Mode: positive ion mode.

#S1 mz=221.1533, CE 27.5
55.0551 10 C4H7+
67.0550 9 C5H7+
69.0706 7 C5H9+
79.0549 21 C6H7+
81.0705 15 C6H9+
91.0547 52 C7H7+
93.0703 21 C7H9+
95.0861 9 C7H11+
105.0702 97 C8H9+
107.0859 12 C8H11+
117.0701 8 C9H9+
119.0857 73 C9H11+
133.0646 9 C9H9O+
133.1012 25 C10H13+
147.0804 14 C10H11O+
151.0752 8 C9H11O2+
159.1168 13 C12H15+
161.1324 100 C12H17+
175.1480 12 C13H19+
185.1322 9 C14H17+
203.1430 17 C14H19O+
221.1534 29 precursor
Composition C14H21O2+; not identified further. Estimated probability 1.00.

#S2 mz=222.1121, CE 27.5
60.0452 4 C2H6NO+
81.0341 5 C5H5O+
98.9758 4
103.0545 43 C8H7+
131.0491 88 C9H7O+
137.0596 12 C8H9O2+
161.0832 4
163.0752 46 C10H11O2+
176.0704 10 C10H10NO2+
180.1016 5 C10H14NO2+
189.0782 6
190.0858 9 C11H12NO2+
204.1018 4 C12H14NO2+
207.0888 10 C11H13NO3+•
222.1123 100 precursor
Composition C12H16NO3+; not identified further. Estimated probability 0.99.
Ranked candidates for C12H15NO3 [M+H]+: N-[3-(4-hydroxy-3-methoxyphenyl)prop-2-enyl]acetamide, COc1cc(C=CCNC(C)=O)ccc1O 28%; not listed 72%

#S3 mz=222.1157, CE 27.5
55.0550 58 C4H7+
83.0861 100 C6H11+
86.9905 5 C3H3OS+
101.0964 13 C6H13O+
105.0007 7 C3H5O2S+
131.0494 5
163.0755 4
205.0893 15 C9H17O3S+
222.1137 7 precursor
Composition C9H20NO3S+; not identified further. Estimated probability 0.95.

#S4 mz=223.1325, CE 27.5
79.0548 8 C6H7+
81.0705 12 C6H9+
91.0545 11 C7H7+
93.0703 14 C7H9+
101.0236 28 C4H5O3+
105.0702 14 C8H9+
107.0858 13 C8H11+
109.1015 10 C8H13+
119.0858 9 C9H11+
121.0650 12 C8H9O+
121.1013 16 C9H13+
123.1169 20 C9H15+
131.0854 9 C10H11+
139.0751 9 C8H11O2+
149.0230 8
149.0959 26 C10H13O+
159.1167 11 C12H15+
175.1117 9 C12H15O+
179.1064 9 C11H15O2+
187.1116 9 C13H15O+
205.1223 21 C13H17O2+
223.1326 100 precursor
Likely formula C13H18O3 ([M+H]+, ion C13H19O3+). Estimated probability 0.72.

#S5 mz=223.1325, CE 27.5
83.0496 48 C5H7O+
91.0546 22
93.0703 46 C7H9+
95.0497 22 C6H7O+
95.0859 24 C7H11+
107.0857 34 C8H11+
111.0806 61 C7H11O+
119.0855 27 C9H11+
121.0649 35 C8H9O+
121.1012 38 C9H13+
123.0804 25 C8H11O+
135.0803 100 C9H11O+
135.1166 27 C10H15+
137.0959 35 C9H13O+
139.0752 48
149.0959 34 C10H13O+
159.1166 38 C12H15+
163.1116 45 C11H15O+
165.0910 21 C10H13O2+
177.1272 50 C12H17O+
205.1222 33 C13H17O2+
223.1324 93 precursor
Level 3: related to the [M+H]+ ion of Eremofortin B, C=C(C)C1CC2(C)C(=CC1=O)C1OC1C(O)C2C, with -C2H2 (-26.0157 Da). Formula C13H18O3, [M+H]+. The formula is firmer than the structure.

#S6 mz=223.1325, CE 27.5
57.0342 17 C3H5O+
67.0549 20 C5H7+
69.0342 24 C4H5O+
79.0547 16 C6H7+
81.0704 22 C6H9+
83.0497 32 C5H7O+
87.0446 30 C4H7O2+
91.0546 28 C7H7+
93.0703 33 C7H9+
95.0859 22 C7H11+
107.0857 19 C8H11+
109.0650 51 C7H9O+
109.1013 16 C8H13+
121.0648 56 C8H9O+
121.1012 19 C9H13+
137.0959 100 C9H13O+
139.1115 22 C9H15O+
153.0545 15 C8H9O3+
163.1116 16 C11H15O+
167.0701 63 C9H11O3+
205.1223 13 C13H17O2+
223.1325 47 precursor
Likely formula C13H18O3 ([M+H]+, ion C13H19O3+). Estimated probability 0.79.

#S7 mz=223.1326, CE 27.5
67.0550 26 C5H7+
69.0342 35 C4H5O+
81.0705 24 C6H9+
83.0497 45 C5H7O+
91.0546 23 C7H7+
93.0703 35 C7H9+
107.0858 28 C8H11+
109.1014 47 C8H13+
111.0807 34 C7H11O+
119.0856 21 C9H11+
121.1012 25 C9H13+
123.0807 21 C8H11O+
135.0804 50 C9H11O+
137.0959 100 C9H13O+
139.0752 34 C8H11O2+
149.0959 29 C10H13O+
163.1118 30 C11H15O+
165.0911 25
167.0704 24 C9H11O3+
177.1274 33 C12H17O+
205.1219 23 C13H17O2+
223.1326 73 precursor
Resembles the [M+H-H2O]+ spectrum of 2-(6-hydroxy-6-methyloctyl)-2H-furan-5-one (CCC(C)(O)CCCCCC1C=CC(=O)O1, m/z 209.1536); the precursor differs by +O -H2. That gives C13H19O3+. The formula is firmer than the structure.

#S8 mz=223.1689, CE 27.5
67.0549 26 C5H7+
69.0705 20 C5H9+
71.0498 22 C4H7O+
79.0548 35 C6H7+
81.0704 39 C6H9+
85.0653 100 C5H9O+
91.0546 29 C7H7+
93.0703 51 C7H9+
95.0859 40 C7H11+
105.0701 40 C8H9+
107.0858 35 C8H11+
111.0806 43 C7H11O+
119.0857 33 C9H11+
121.1012 25 C9H13+
123.0805 50 C8H11O+
131.0854 21
133.1011 21 C10H13+
137.0960 19 C9H13O+
145.1010 32 C11H13+
159.1167 23 C12H15+
161.1323 19 C12H17+
223.1685 45 precursor
Composition C14H23O2+; not identified further. Estimated probability 0.99.

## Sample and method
Organism listed for the study: Catalpa ovata
Acquired on: Q Exactive
Dataset: Reference metabolome of Catalpa ovata, several tissues, redundant spectra removed
